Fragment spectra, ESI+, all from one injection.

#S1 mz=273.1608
high (over 40%): 162.053 [C9H8NO2+] / 174.053 [C10H8NO2+] / 202.073 / 231.114 [C13H15N2O2+] | mid (10 to 40%): 96.125 / 130.062 / 141.080 / 144.043 [C9H6NO+] / 147.066 / 147.167 / 161.973 / 162.926 / 163.059 / 173.072 [C10H9N2O+] / 175.085 [C10H11N2O+] / 176.060 / 176.081 / 178.071 / 186.060 / 186.090 [C12H12NO+] / 196.076 [C13H10NO+] / 198.062 / 199.067 / 200.067 / 201.067 [C11H9N2O2+] / 212.076 / 227.161 / 232.111
Annotation: Ion formula C16H21N2O2+; adduct and structure open. Likely class: Quinolines and derivatives. Estimated probability 0.99. Observed at 171 s.
Candidates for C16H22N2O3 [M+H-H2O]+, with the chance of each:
- Procaterol, CCC(NC(C)C)C(O)c1ccc(O)c2nc(O)ccc12: 30%
- none of these: 70%

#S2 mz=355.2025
high (over 40%): 144.082 [C10H10N+] / 212.128 [C11H18NO3+] | mid (10 to 40%): 117.069 [C9H9+] / 145.085 / 224.128 [C12H18NO3+] / 355.200 [precursor] | low (up to 10%): 88.085 / 102.092 [C5H12NO+] / 133.051 / 134.097 [C9H12N+] / 143.074 / 143.090 / 151.081 / 158.095 [C11H12N+] / 162.090 [C10H12NO+] / 177.091 [C11H13O2+] / 180.097 / 192.102 [C11H14NO2+] / 193.105 / 194.112 / 202.110 / 213.136 [C14H17N2+] / 218.093 / 225.138 [C15H17N2+] / 248.140 / 261.151 / 295.189 / 338.172 [C21H24NO3+]
Annotation: Ion formula C21H27N2O3+; adduct and structure open. Estimated probability 1.00. Observed at 204 s.

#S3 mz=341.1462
high (over 40%): 151.036 | mid (10 to 40%): 70.928 / 152.041 / 174.067 [C9H10FNNa+] / 174.096 / 192.149 / 195.082 [C11H12FO2+] / 204.104 / 206.926 / 235.980 / 244.930 / 257.117 / 294.304 / 299.048 / 325.002 | low (up to 10%): 135.118
Annotation: Fluvoxamine, COCCCCC(=NOCCN)c1ccc(C(F)(F)F)cc1; C15H21F3N2O2, [M+Na]+. No standard was run. Another ion of the same compound would help confirm this. Estimated probability 0.90. Observed at 241 s.

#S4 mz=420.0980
high (over 40%): 123.025 [C7H4FO+] / 165.072 [C10H10FO+] | mid (10 to 40%): 166.074 | low (up to 10%): 75.101 / 98.025 / 99.898 / 100.891 / 118.920 / 124.023 / 128.953 / 135.060 / 144.088 / 149.023 / 163.050 / 164.932 / 179.050 / 199.063 / 203.042 / 206.095 / 238.023 / 240.018 / 252.226 / 280.945 / 375.229 / 389.704 / 402.120 / 404.090 / 420.096 [precursor]
Annotation: Ion formula C21H24BrFNO2+; adduct and structure open. Likely class: Organooxygen compounds. Estimated probability 1.00. Observed at 246 s.

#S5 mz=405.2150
high (over 40%): 203.068 [C13H9F2+ (piece *C(c1ccc(F)cc1)c1ccc(F)cc1)] | mid (10 to 40%): 183.063 / 184.066 / 204.071 / 246.072 [C17H9FN+] | low (up to 10%): 115.058 / 117.074 / 119.098 [C5H12FN2+] / 126.972 / 137.941 / 143.089 / 157.081 [C9H11F2+] / 167.135 [C7H17F2N2+] / 171.053 / 182.989 / 185.114 [C11H15F2+] / 201.050 [C13H7F2+] / 210.093 / 211.070 / 224.908 / 226.002 / 236.048 / 257.162 / 283.034 / 304.077 / 315.231 / 316.243 / 341.235
Annotation: flunarizine, Fc1ccc(C(c2ccc(F)cc2)N2CCN(CC=Cc3ccccc3)CC2)cc1; C26H26F2N2, [M+H]+. No standard was run. Estimated probability 1.00. Observed at 293 s.
Candidates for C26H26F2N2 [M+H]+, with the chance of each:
- flunarizine, Fc1ccc(C(c2ccc(F)cc2)N2CCN(CC=Cc3ccccc3)CC2)cc1: 100%
- none of these: 0%

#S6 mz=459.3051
high (over 40%): 235.053 / 291.115 [C16H20O3P+] / 347.177 [C20H28O3P+] | mid (10 to 40%): 147.117 [C11H15+] / 236.054 / 292.117 / 348.179 | low (up to 10%): 95.050 / 141.012 / 159.021 / 217.038 / 293.120 / 403.238
Annotation: Ion C28H44O3P+, likely [M+H]+ of C28H43O3P; structure open. Likely class: Benzene and substituted derivatives. Estimated probability 0.90. Observed at 483 s.
Candidates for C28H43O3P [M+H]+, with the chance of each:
- bis(2,4-ditert-butylphenyl) hydrogen phosphite, CC(C)(C)c1ccc(OP(O)Oc2ccc(C(C)(C)C)cc2C(C)(C)C)c(C(C)(C)C)c1: 49%
- bis(3,5-ditert-butylphenyl) hydrogen phosphite, CC(C)(C)c1cc(OP(O)Oc2cc(C(C)(C)C)cc(C(C)(C)C)c2)cc(C(C)(C)C)c1: 3%
- bis(3,4-ditert-butylphenyl) hydrogen phosphite, CC(C)(C)c1ccc(OP(O)Oc2ccc(C(C)(C)C)c(C(C)(C)C)c2)cc1C(C)(C)C: 3%
- none of these: 45%

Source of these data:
Acquired on: maXis
Run type: standard
Extract: methanol
Dose: 10 µM
Title: NIH Pharmacologically Active Library
